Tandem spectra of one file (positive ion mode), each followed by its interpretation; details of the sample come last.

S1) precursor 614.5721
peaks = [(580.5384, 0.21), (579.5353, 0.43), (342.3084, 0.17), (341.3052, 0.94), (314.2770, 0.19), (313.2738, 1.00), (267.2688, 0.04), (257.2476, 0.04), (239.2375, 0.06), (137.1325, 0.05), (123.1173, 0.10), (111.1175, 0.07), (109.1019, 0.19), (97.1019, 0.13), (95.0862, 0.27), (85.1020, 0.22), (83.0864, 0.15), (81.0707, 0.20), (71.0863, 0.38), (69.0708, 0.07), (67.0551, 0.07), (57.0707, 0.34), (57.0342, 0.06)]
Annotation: Fragments are those of a diacylglycerol. Mass fits DG 16:0_18:0, C37H72O5, as [M+NH4]+. Branching and the place of the chain on the backbone are not determined. tR 2413 s. CE 30.
Assigned peaks: m/z 57.0342 C3H5O+; m/z 57.0707 C4H9+; m/z 67.0551 C5H7+; m/z 69.0708 C5H9+; m/z 71.0863 C5H11+; m/z 81.0707 C6H9+; m/z 83.0864 C6H11+; m/z 85.1020 C6H13+; m/z 95.0862 C7H11+; m/z 97.1019 C7H13+; m/z 109.1019 C8H13+; m/z 111.1175 C8H15+; m/z 123.1173 C9H15+; m/z 137.1325 C10H17+; m/z 239.2375 C16H31O+; m/z 313.2738 C19H37O3+; m/z 341.3052 C21H41O3+; m/z 579.5353 C37H71O4+ (H2O + NH3 lost)

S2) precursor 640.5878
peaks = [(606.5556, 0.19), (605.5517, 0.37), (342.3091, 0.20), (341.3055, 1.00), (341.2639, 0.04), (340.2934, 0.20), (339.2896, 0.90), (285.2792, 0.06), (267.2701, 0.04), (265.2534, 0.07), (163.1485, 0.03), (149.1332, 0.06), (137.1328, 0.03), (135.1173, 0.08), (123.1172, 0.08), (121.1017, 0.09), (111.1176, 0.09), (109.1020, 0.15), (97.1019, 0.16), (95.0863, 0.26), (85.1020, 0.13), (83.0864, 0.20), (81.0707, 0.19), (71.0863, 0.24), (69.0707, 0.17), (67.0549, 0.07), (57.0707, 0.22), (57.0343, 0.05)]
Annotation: Fragments are those of a diacylglycerol. Mass fits DG 18:0_18:1, C39H74O5, as [M+NH4]+. Chain lengths come from the fragments; sn-positions and double-bond positions are open. tR 2423 s. CE 30.
Assigned peaks: m/z 57.0343 C3H5O+; m/z 57.0707 C4H9+; m/z 67.0549 C5H7+; m/z 69.0707 C5H9+; m/z 71.0863 C5H11+; m/z 81.0707 C6H9+; m/z 83.0864 C6H11+; m/z 85.1020 C6H13+; m/z 95.0863 C7H11+; m/z 97.1019 C7H13+; m/z 109.1020 C8H13+; m/z 111.1176 C8H15+; m/z 121.1017 C9H13+; m/z 123.1172 C9H15+; m/z 135.1173 C10H15+; m/z 149.1332 C11H17+; m/z 265.2534 C18H33O+; m/z 285.2792 C18H37O2+; m/z 339.2896 C21H39O3+; m/z 341.3055 C21H41O3+; m/z 605.5517 C39H73O4+ (H2O + NH3 lost)

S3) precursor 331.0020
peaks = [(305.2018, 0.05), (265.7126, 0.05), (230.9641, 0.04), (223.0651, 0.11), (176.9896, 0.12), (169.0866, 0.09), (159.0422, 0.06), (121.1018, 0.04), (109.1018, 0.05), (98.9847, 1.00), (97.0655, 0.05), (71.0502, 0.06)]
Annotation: No annotation. tR 2423 s. CE 30.

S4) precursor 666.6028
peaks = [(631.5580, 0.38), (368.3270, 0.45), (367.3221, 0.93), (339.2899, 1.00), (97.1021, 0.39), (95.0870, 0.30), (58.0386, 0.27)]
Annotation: Likely formula C41H76O5 ([M+NH4]+, ion C41H80NO5+). Likely class: Glycerolipids. tR 2429 s. CE 30.
Assigned peaks: m/z 97.1021 C7H13+; m/z 339.2899 C21H39O3+; m/z 367.3221 C23H43O3+

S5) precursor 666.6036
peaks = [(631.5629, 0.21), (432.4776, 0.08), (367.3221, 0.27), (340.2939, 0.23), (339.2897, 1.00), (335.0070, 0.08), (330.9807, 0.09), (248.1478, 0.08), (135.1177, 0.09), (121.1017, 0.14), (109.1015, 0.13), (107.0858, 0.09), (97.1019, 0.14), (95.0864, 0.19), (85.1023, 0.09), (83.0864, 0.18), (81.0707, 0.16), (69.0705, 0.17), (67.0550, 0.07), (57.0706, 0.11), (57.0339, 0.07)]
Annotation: Likely formula C41H76O5 ([M+NH4]+, ion C41H80NO5+). Likely class: Glycerolipids. tR 2452 s. CE 30.
Assigned peaks: m/z 57.0339 C3H5O+; m/z 57.0706 C4H9+; m/z 67.0550 C5H7+; m/z 69.0705 C5H9+; m/z 81.0707 C6H9+; m/z 83.0864 C6H11+; m/z 85.1023 C6H13+; m/z 95.0864 C7H11+; m/z 97.1019 C7H13+; m/z 107.0858 C8H11+; m/z 109.1015 C8H13+; m/z 121.1017 C9H13+; m/z 135.1177 C10H15+; m/z 339.2897 C21H39O3+; m/z 367.3221 C23H43O3+

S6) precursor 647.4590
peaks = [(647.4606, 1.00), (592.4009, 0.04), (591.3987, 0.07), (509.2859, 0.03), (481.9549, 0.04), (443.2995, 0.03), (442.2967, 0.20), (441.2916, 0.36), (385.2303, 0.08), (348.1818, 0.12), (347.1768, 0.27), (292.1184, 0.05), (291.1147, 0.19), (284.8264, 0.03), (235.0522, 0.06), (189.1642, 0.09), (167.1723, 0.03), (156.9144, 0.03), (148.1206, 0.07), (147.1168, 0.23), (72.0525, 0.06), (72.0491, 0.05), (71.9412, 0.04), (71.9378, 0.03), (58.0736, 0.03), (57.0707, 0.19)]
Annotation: Likely formula C42H63O3P ([M+H]+, ion C42H64O3P+). Likely class: Benzene and substituted derivatives. tR 2463 s. CE 30.
Structure candidates for C42H63O3P [M+H]+, most likely first: Irgafos 168, CC(C)(C)c1ccc(OP(Oc2ccc(C(C)(C)C)cc2C(C)(C)C)Oc2ccc(C(C)(C)C)cc2C(C)(C)C)c(C(C)(C)C)c1 0.27; tris(3,5-ditert-butylphenyl) phosphite, CC(C)(C)c1cc(OP(Oc2cc(C(C)(C)C)cc(C(C)(C)C)c2)Oc2cc(C(C)(C)C)cc(C(C)(C)C)c2)cc(C(C)(C)C)c1 0.06; not listed 0.67
Assigned peaks: m/z 57.0707 C4H9+; m/z 147.1168 C11H15+; m/z 189.1642 C14H21+; m/z 235.0522 C12H12O3P+; m/z 291.1147 C16H20O3P+; m/z 591.3987 C38H56O3P+ (C4H8 lost); m/z 647.4606 C42H64O3P+ (precursor)

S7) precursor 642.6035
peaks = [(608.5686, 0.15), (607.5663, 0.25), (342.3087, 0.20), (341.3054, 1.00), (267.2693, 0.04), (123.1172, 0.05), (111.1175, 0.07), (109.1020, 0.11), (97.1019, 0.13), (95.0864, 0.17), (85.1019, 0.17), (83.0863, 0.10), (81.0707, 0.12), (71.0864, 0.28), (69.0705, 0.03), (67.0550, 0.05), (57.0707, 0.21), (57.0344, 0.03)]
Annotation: Fragments are those of a diacylglycerol. Mass fits DG 18:0_18:0, C39H76O5, as [M+NH4]+. Branching and the place of the chain on the backbone are not determined. tR 2509 s. CE 30.
Assigned peaks: m/z 57.0707 C4H9+; m/z 67.0550 C5H7+; m/z 71.0864 C5H11+; m/z 81.0707 C6H9+; m/z 83.0863 C6H11+; m/z 85.1019 C6H13+; m/z 95.0864 C7H11+; m/z 97.1019 C7H13+; m/z 109.1020 C8H13+; m/z 111.1175 C8H15+; m/z 123.1172 C9H15+; m/z 341.3054 C21H41O3+; m/z 607.5663 C39H75O4+ (H2O + NH3 lost)

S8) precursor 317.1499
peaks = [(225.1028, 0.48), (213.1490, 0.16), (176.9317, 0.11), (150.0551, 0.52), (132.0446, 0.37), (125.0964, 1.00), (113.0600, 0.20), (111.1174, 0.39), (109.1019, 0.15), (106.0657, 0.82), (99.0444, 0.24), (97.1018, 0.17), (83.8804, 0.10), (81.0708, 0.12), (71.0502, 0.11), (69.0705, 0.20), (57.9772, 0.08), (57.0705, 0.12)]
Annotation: Formula C17H20N2O4 ([M+H]+), rings plus double bonds: 9. No structure assigned. tR 2554 s. CE 30.
Assigned peaks: m/z 57.0705 C4H9+; m/z 69.0705 C5H9+; m/z 71.0502 C4H7O+; m/z 81.0708 C6H9+; m/z 97.1018 C7H13+; m/z 99.0444 C5H7O2+; m/z 106.0657 C7H8N+; m/z 109.1019 C8H13+; m/z 111.1174 C8H15+; m/z 113.0600 C6H9O2+; m/z 125.0964 C8H13O+ (C9H8N2O3 lost); m/z 132.0446 C8H6NO+ (C9H15NO3 lost); m/z 150.0551 C8H8NO2+ (C9H13NO2 lost); m/z 225.1028 C14H13N2O+ (C3H8O3 lost)

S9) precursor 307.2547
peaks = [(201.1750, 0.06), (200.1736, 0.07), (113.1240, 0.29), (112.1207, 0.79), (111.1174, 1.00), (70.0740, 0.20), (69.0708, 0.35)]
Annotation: No annotation. tR 2563 s. CE 30.

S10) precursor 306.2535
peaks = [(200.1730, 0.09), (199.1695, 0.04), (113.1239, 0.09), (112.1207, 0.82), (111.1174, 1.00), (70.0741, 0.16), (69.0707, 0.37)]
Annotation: Unassigned. tR 2595 s. CE 30.

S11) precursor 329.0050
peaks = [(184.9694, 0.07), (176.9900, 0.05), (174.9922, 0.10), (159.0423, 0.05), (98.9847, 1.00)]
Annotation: Unknown. tR 2694 s. CE 30.

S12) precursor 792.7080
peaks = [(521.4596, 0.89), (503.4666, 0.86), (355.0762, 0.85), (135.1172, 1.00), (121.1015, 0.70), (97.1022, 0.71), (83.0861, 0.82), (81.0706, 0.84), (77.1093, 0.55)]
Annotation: Likely formula C49H90O6 ([M+NH4]+, ion C49H94NO6+). Likely class: Glycerolipids. tR 2699 s. CE 30.
Assigned peaks: m/z 81.0706 C6H9+; m/z 83.0861 C6H11+; m/z 97.1022 C7H13+; m/z 121.1015 C9H13+; m/z 135.1172 C10H15+

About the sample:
Source given for the study: Reticulitermes speratus
Acquired on: Q Exactive
Run details: tissue: King food; organism: Reticulitermes speratus; isolate: KF_MT552
